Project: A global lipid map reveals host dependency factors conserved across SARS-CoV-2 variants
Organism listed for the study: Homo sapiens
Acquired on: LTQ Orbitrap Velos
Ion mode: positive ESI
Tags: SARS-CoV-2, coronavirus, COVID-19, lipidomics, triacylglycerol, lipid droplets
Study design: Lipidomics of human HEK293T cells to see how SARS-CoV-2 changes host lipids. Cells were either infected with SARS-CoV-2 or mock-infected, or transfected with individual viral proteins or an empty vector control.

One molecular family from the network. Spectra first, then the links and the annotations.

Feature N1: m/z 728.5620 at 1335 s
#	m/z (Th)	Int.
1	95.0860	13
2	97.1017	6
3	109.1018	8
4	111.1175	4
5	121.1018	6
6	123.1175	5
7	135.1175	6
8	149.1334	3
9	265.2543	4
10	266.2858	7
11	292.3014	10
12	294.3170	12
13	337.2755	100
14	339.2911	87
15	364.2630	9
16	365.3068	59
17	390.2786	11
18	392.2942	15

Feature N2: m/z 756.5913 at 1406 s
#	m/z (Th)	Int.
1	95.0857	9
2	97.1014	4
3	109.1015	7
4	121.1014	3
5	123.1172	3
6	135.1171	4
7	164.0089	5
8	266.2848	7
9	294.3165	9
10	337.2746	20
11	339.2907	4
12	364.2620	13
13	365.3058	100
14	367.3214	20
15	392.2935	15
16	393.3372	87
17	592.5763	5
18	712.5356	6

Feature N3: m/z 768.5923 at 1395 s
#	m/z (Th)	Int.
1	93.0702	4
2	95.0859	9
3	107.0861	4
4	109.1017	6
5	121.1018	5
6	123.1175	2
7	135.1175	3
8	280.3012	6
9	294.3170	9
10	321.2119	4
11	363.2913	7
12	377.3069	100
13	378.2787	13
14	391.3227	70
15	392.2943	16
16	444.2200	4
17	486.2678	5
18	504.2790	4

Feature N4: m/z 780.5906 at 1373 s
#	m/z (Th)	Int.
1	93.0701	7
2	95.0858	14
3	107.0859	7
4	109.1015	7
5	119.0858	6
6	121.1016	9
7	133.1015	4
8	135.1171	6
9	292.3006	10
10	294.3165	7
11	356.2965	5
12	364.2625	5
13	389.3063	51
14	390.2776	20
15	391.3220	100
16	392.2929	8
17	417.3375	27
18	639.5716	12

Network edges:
N4 = N1 +C4H4 (52.0287)
N4 = N3 +C (11.9983)
N2 = N1 +C2H4 (28.0294)

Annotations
N4: Ion C45H83NO7P+, likely [M+H]+ of C45H82NO7P; structure open. Likely class: Glycerophospholipids.
N1: Ion C41H79NO7P+, likely [M+H]+ of C41H78NO7P; structure open. Likely class: Glycerophospholipids.
N3: The ion is C44H83NO7P+.
N2: The ion is C43H83NO7P+. Likely class: Glycerophospholipids.
